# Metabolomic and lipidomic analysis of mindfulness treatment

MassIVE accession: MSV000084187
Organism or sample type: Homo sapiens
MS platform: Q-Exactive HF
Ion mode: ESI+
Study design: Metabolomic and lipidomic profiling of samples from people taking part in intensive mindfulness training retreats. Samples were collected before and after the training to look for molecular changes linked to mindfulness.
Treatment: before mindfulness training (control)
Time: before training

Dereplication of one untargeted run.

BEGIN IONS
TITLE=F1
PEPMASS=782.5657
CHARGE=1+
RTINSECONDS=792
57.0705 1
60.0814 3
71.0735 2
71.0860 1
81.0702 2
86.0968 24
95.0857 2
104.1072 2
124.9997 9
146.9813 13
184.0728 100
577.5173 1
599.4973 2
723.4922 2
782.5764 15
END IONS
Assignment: Composition C42H82NNaO8P+; not identified further.
Assigned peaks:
  86.0968 C5H12N+
  146.9813 C2H5NaO4P+
  782.5764 precursor

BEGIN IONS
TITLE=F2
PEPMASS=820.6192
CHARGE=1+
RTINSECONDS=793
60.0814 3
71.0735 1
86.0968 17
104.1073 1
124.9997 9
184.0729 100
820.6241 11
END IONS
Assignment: Lipid: PC O-40:6 (C48H86NO7P, [M+H]+). Sum composition; the individual chains are not resolved.
Assigned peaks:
  86.0968 C5H12N+
  124.9997 C2H6O4P+
  184.0729 C5H15NO4P+
  820.6241 precursor

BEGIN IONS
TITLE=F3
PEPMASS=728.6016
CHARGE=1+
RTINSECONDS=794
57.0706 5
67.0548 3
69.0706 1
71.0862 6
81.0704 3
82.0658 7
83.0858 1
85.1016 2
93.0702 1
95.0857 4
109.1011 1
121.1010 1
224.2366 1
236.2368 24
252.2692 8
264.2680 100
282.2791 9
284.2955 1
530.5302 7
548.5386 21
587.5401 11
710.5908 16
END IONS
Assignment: HexCer 18:1;O2/18:0, C42H81NO8, [M+H]+; hexosylceramide by its class-specific fragments. Double-bond positions are not determined.
Assigned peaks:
  57.0706 C4H9+
  71.0862 C5H11+
  82.0658 C5H8N+
  95.0857 C7H11+
  236.2368 C16H30N+
  252.2692 C17H34N+
  264.2680 C18H34N+
  282.2791 C18H36NO+
  530.5302 C36H68NO+
  548.5386 C36H70NO2+
  587.5401 C39H71O3+
  710.5908 C42H80NO7+ loss of H2O

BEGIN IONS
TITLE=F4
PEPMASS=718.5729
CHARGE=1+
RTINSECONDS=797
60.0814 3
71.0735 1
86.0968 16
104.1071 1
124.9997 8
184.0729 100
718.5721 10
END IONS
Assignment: [M+H]+ of PC O-32:1, C40H80NO7P (rule-based lipid annotation).
Assigned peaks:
  86.0968 C5H12N+
  124.9997 C2H6O4P+
  184.0729 C5H15NO4P+
  718.5721 precursor

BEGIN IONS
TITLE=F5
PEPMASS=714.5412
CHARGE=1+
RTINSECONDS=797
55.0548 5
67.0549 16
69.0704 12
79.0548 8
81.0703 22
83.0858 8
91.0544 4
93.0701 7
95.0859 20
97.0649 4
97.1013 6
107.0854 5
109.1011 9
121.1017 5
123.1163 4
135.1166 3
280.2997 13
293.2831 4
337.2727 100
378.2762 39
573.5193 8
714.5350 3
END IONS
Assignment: Ion formula probably C40H77NO7P+.
Assigned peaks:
  55.0548 C4H7+
  67.0549 C5H7+
  69.0704 C5H9+
  79.0548 C6H7+
  81.0703 C6H9+
  83.0858 C6H11+
  91.0544 C7H7+
  93.0701 C7H9+
  95.0859 C7H11+
  97.0649 C6H9O+
  97.1013 C7H13+
  107.0854 C8H11+
  109.1011 C8H13+
  121.1017 C9H13+
  280.2997 C19H38N+
  337.2727 C21H37O3+
  378.2762 C19H41NO4P+

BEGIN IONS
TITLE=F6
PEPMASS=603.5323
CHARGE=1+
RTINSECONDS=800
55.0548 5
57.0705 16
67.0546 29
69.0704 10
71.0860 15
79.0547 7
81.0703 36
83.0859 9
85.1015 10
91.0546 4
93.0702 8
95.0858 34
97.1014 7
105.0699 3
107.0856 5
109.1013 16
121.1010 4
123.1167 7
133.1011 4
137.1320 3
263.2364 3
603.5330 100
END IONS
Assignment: Composition C39H71O4+; not identified further.
Assigned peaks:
  55.0548 C4H7+
  57.0705 C4H9+
  67.0546 C5H7+
  69.0704 C5H9+
  71.0860 C5H11+
  79.0547 C6H7+
  81.0703 C6H9+
  83.0859 C6H11+
  85.1015 C6H13+
  91.0546 C7H7+
  93.0702 C7H9+
  95.0858 C7H11+
  97.1014 C7H13+
  105.0699 C8H9+
  107.0856 C8H11+
  109.1013 C8H13+
  121.1010 C9H13+
  123.1167 C9H15+
  133.1011 C10H13+
  137.1320 C10H17+
  263.2364 C18H31O+
  603.5330 precursor

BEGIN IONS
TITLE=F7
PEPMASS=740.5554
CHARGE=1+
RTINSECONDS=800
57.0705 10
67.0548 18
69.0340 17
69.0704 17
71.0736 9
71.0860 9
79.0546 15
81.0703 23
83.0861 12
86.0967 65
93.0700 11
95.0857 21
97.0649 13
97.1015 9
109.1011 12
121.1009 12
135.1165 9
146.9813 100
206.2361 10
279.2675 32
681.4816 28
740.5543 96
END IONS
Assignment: C40H80NNaO7P+; most likely C40H80NO7P as [M+Na]+. No structure assigned.
Assigned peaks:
  57.0705 C4H9+
  67.0548 C5H7+
  69.0340 C4H5O+
  69.0704 C5H9+
  71.0860 C5H11+
  79.0546 C6H7+
  81.0703 C6H9+
  83.0861 C6H11+
  86.0967 C5H12N+
  93.0700 C7H9+
  95.0857 C7H11+
  97.0649 C6H9O+
  97.1015 C7H13+
  109.1011 C8H13+
  121.1009 C9H13+
  135.1165 C10H15+
  146.9813 C2H5NaO4P+
  279.2675 C19H35O+
  681.4816 C37H71NaO7P+ loss of C3H9N
  740.5543 precursor

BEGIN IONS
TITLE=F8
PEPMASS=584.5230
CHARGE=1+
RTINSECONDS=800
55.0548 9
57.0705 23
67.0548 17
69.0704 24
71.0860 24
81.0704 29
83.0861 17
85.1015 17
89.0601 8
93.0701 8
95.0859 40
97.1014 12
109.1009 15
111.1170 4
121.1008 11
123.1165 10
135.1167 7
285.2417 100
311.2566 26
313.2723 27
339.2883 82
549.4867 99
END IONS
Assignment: Head-group and chain ions give diacylglycerol: DG 14:0_18:1, C35H66O5, [M+NH4]+. Chain lengths come from the fragments; sn-positions and double-bond positions are open.
Assigned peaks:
  55.0548 C4H7+
  57.0705 C4H9+
  67.0548 C5H7+
  69.0704 C5H9+
  71.0860 C5H11+
  81.0704 C6H9+
  83.0861 C6H11+
  85.1015 C6H13+
  93.0701 C7H9+
  95.0859 C7H11+
  97.1014 C7H13+
  109.1009 C8H13+
  121.1008 C9H13+
  123.1165 C9H15+
  135.1167 C10H15+
  285.2417 C17H33O3+
  339.2883 C21H39O3+
  549.4867 C35H65O4+ loss of H2O + NH3

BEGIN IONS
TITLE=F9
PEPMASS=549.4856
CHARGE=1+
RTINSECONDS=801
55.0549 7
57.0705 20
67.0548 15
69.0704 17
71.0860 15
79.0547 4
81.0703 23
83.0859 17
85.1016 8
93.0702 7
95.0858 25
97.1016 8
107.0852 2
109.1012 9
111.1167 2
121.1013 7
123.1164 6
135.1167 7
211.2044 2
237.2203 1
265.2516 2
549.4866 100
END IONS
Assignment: Composition C35H65O4+; not identified further. Possibly an in-source product of F8.
Assigned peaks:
  55.0549 C4H7+
  57.0705 C4H9+
  67.0548 C5H7+
  69.0704 C5H9+
  71.0860 C5H11+
  79.0547 C6H7+
  81.0703 C6H9+
  83.0859 C6H11+
  85.1016 C6H13+
  93.0702 C7H9+
  95.0858 C7H11+
  97.1016 C7H13+
  107.0852 C8H11+
  109.1012 C8H13+
  111.1167 C8H15+
  121.1013 C9H13+
  123.1164 C9H15+
  135.1167 C10H15+
  549.4866 precursor

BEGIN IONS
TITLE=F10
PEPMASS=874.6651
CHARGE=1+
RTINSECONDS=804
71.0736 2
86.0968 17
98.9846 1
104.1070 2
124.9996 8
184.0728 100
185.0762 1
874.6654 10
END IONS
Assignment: [M+H]+ of PC O-44:7, C52H92NO7P (rule-based lipid annotation). Sum composition; the individual chains are not resolved.
Assigned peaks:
  86.0968 C5H12N+
  124.9996 C2H6O4P+
  184.0728 C5H15NO4P+
  874.6654 precursor

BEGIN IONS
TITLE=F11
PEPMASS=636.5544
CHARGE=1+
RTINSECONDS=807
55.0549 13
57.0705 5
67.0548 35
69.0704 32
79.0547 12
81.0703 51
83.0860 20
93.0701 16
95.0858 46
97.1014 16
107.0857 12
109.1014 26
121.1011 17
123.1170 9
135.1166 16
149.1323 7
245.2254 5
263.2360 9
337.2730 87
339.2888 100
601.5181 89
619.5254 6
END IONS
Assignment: diacylglycerol; DG 18:1_18:2; C39H70O5; [M+NH4]+.
Assigned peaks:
  55.0549 C4H7+
  57.0705 C4H9+
  67.0548 C5H7+
  69.0704 C5H9+
  79.0547 C6H7+
  81.0703 C6H9+
  83.0860 C6H11+
  93.0701 C7H9+
  95.0858 C7H11+
  97.1014 C7H13+
  107.0857 C8H11+
  109.1014 C8H13+
  121.1011 C9H13+
  123.1170 C9H15+
  135.1166 C10H15+
  149.1323 C11H17+
  337.2730 C21H37O3+
  339.2888 C21H39O3+
  601.5181 C39H69O4+ loss of H2O + NH3

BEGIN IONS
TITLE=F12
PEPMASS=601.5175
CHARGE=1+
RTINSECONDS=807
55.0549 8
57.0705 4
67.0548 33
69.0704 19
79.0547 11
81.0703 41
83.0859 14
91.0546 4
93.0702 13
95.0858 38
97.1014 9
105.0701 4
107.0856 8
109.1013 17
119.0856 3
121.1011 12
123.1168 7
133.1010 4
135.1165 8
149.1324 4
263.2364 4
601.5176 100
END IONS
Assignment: Composition C39H69O4+; not identified further.
Assigned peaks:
  55.0549 C4H7+
  57.0705 C4H9+
  67.0548 C5H7+
  69.0704 C5H9+
  79.0547 C6H7+
  81.0703 C6H9+
  83.0859 C6H11+
  91.0546 C7H7+
  93.0702 C7H9+
  95.0858 C7H11+
  97.1014 C7H13+
  105.0701 C8H9+
  107.0856 C8H11+
  109.1013 C8H13+
  119.0856 C9H11+
  121.1011 C9H13+
  123.1168 C9H15+
  133.1010 C10H13+
  135.1165 C10H15+
  149.1324 C11H17+
  263.2364 C18H31O+
  601.5176 precursor

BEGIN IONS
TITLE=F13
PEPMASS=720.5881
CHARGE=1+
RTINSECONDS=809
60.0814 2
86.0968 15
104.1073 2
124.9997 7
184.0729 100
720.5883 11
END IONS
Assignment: [M+H]+ of PC O-32:0, C40H82NO7P (rule-based lipid annotation).
Assigned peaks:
  86.0968 C5H12N+
  124.9997 C2H6O4P+
  184.0729 C5H15NO4P+
  720.5883 precursor

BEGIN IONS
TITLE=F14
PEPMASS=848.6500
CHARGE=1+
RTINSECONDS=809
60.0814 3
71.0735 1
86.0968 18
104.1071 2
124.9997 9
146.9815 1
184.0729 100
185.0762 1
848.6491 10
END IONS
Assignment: Level 3: PC O-42:6 | C50H90NO7P | [M+H]+.
Assigned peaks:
  86.0968 C5H12N+
  124.9997 C2H6O4P+
  184.0729 C5H15NO4P+
  848.6491 precursor

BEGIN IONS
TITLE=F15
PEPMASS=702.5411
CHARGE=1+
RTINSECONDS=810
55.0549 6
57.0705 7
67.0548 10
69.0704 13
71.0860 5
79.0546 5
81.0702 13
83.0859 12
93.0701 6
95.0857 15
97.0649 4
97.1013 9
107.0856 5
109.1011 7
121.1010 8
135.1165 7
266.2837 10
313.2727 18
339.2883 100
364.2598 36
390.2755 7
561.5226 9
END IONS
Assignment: [M+H]+ of PE O-34:2, C39H76NO7P.
Assigned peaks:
  55.0549 C4H7+
  57.0705 C4H9+
  67.0548 C5H7+
  69.0704 C5H9+
  71.0860 C5H11+
  79.0546 C6H7+
  81.0702 C6H9+
  83.0859 C6H11+
  93.0701 C7H9+
  95.0857 C7H11+
  97.0649 C6H9O+
  97.1013 C7H13+
  107.0856 C8H11+
  109.1011 C8H13+
  121.1010 C9H13+
  135.1165 C10H15+
  266.2837 C18H36N+
  313.2727 C19H37O3+
  339.2883 C21H39O3+
  364.2598 C22H36O4+•
  390.2755 C20H41NO4P+
  561.5226 C37H69O3+

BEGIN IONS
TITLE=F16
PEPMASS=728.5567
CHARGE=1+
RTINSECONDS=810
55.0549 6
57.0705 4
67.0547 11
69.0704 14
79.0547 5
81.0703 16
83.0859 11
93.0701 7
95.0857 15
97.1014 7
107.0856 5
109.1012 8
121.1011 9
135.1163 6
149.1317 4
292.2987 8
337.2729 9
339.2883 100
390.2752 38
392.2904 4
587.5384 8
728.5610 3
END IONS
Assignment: Composition C41H79NO7P+; not identified further.
Assigned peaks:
  55.0549 C4H7+
  57.0705 C4H9+
  67.0547 C5H7+
  69.0704 C5H9+
  79.0547 C6H7+
  81.0703 C6H9+
  83.0859 C6H11+
  93.0701 C7H9+
  95.0857 C7H11+
  97.1014 C7H13+
  107.0856 C8H11+
  109.1012 C8H13+
  121.1011 C9H13+
  135.1163 C10H15+
  337.2729 C21H37O3+
  339.2883 C21H39O3+
  390.2752 C24H38O4+•
  587.5384 C39H71O3+
  728.5610 precursor

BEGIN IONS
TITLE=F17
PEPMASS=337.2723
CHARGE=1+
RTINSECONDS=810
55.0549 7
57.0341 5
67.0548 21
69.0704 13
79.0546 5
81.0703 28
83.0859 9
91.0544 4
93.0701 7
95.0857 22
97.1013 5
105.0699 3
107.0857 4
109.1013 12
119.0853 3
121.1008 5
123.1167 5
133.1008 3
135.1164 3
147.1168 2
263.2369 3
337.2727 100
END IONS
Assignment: Composition C21H37O3+; not identified further.
Assigned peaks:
  55.0549 C4H7+
  57.0341 C3H5O+
  67.0548 C5H7+
  69.0704 C5H9+
  79.0546 C6H7+
  81.0703 C6H9+
  83.0859 C6H11+
  91.0544 C7H7+
  93.0701 C7H9+
  95.0857 C7H11+
  97.1013 C7H13+
  105.0699 C8H9+
  107.0857 C8H11+
  109.1013 C8H13+
  119.0853 C9H11+
  121.1008 C9H13+
  123.1167 C9H15+
  133.1008 C10H13+
  135.1164 C10H15+
  147.1168 C11H15+
  263.2369 C18H31O+ loss of C3H6O2
  337.2727 precursor

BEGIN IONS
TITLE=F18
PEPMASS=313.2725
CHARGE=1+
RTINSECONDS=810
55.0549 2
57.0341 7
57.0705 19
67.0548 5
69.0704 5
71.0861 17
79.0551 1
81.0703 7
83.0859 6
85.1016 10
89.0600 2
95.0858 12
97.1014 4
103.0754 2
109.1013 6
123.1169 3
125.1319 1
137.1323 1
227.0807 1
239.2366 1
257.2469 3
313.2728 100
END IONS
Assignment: Composition C19H37O3+; not identified further. May be an in-source fragment of F15.
Assigned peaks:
  55.0549 C4H7+
  57.0341 C3H5O+
  57.0705 C4H9+
  67.0548 C5H7+
  69.0704 C5H9+
  71.0861 C5H11+
  81.0703 C6H9+
  83.0859 C6H11+
  85.1016 C6H13+
  95.0858 C7H11+
  97.1014 C7H13+
  103.0754 C5H11O2+
  109.1013 C8H13+
  123.1169 C9H15+
  239.2366 C16H31O+ loss of C3H6O2
  257.2469 C16H33O2+ loss of C3H4O
  313.2728 precursor

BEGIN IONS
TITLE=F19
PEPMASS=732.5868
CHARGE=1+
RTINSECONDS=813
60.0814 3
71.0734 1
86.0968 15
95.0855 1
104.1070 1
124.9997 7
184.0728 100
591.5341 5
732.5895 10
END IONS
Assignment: [M+H]+ of PC O-33:1, C41H82NO7P (rule-based lipid annotation).
Assigned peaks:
  86.0968 C5H12N+
  124.9997 C2H6O4P+
  184.0728 C5H15NO4P+
  591.5341 C38H71O4+
  732.5895 precursor

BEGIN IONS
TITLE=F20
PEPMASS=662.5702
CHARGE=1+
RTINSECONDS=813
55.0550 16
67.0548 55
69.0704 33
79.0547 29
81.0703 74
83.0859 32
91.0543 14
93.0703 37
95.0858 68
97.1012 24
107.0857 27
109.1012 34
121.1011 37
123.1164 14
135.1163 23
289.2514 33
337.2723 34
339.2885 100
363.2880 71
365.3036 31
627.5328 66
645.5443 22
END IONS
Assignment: diacylglycerol; DG 38:4; C41H72O5; [M+NH4]+.
Assigned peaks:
  55.0550 C4H7+
  67.0548 C5H7+
  69.0704 C5H9+
  79.0547 C6H7+
  81.0703 C6H9+
  83.0859 C6H11+
  91.0543 C7H7+
  93.0703 C7H9+
  95.0858 C7H11+
  97.1012 C7H13+
  107.0857 C8H11+
  109.1012 C8H13+
  121.1011 C9H13+
  123.1164 C9H15+
  135.1163 C10H15+
  339.2885 C21H39O3+
  627.5328 C41H71O4+ loss of H2O + NH3
  645.5443 C41H73O5+ loss of NH3

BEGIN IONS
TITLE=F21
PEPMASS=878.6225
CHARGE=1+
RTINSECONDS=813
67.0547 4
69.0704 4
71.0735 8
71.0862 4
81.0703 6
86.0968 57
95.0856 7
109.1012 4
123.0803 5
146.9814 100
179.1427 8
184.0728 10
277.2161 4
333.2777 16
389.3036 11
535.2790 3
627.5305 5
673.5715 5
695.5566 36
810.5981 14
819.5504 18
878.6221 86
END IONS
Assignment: Ion C48H90NNaO9P+; neutral C48H90NO9P, RDBE 5; structure open.
Assigned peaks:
  71.0862 C5H11+
  81.0703 C6H9+
  86.0968 C5H12N+
  95.0856 C7H11+
  123.0803 C8H11O+
  146.9814 C2H5NaO4P+
  179.1427 C12H19O+
  333.2777 C20H38NaO2+
  389.3036 C23H42NaO3+
  627.5305 C39H72NaO4+
  819.5504 C45H81NaO9P+ loss of C3H9N
  878.6221 precursor

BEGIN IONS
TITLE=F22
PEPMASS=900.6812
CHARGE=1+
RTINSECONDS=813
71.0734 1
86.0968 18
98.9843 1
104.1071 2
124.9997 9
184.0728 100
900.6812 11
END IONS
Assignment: Composition C54H95NO7P+; not identified further. Likely class: Glycerophospholipids.
Assigned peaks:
  86.0968 C5H12N+
  124.9997 C2H6O4P+
  184.0728 C5H15NO4P+
  900.6812 precursor

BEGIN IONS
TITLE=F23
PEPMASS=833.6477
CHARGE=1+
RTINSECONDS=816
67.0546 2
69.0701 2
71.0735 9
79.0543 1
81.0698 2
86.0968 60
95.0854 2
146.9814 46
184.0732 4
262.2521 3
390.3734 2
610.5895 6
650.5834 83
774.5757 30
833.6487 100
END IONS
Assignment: C47H91N2NaO6P+; most likely C47H91N2O6P as [M+Na]+. No structure assigned.
Assigned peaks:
  86.0968 C5H12N+
  146.9814 C2H5NaO4P+
  610.5895 C40H77NNaO+
  774.5757 C44H82NNaO6P+ loss of C3H9N
  833.6487 precursor

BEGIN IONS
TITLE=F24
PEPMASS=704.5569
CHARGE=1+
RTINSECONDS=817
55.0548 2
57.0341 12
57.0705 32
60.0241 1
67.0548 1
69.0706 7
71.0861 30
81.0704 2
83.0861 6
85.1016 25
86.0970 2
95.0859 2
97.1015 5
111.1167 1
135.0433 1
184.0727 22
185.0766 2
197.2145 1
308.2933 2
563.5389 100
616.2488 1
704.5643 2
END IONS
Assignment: Composition C39H79NO7P+; not identified further.
Assigned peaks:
  57.0341 C3H5O+
  57.0705 C4H9+
  69.0706 C5H9+
  71.0861 C5H11+
  83.0861 C6H11+
  85.1016 C6H13+
  97.1015 C7H13+
  184.0727 C5H15NO4P+
  563.5389 C37H71O3+
  704.5643 precursor

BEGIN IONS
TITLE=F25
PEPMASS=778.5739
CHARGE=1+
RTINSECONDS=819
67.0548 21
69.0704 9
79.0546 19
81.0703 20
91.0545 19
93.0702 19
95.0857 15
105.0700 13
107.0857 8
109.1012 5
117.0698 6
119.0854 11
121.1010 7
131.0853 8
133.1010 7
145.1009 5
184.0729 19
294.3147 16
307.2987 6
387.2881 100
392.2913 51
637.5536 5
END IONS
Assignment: Composition C45H81NO7P+; not identified further.
Assigned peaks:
  67.0548 C5H7+
  69.0704 C5H9+
  79.0546 C6H7+
  81.0703 C6H9+
  91.0545 C7H7+
  93.0702 C7H9+
  95.0857 C7H11+
  105.0700 C8H9+
  107.0857 C8H11+
  109.1012 C8H13+
  117.0698 C9H9+
  119.0854 C9H11+
  121.1010 C9H13+
  131.0853 C10H11+
  133.1010 C10H13+
  145.1009 C11H13+
  184.0729 C5H15NO4P+
  294.3147 C20H40N+
  307.2987 C21H39O+
  387.2881 C25H39O3+
  392.2913 C20H43NO4P+
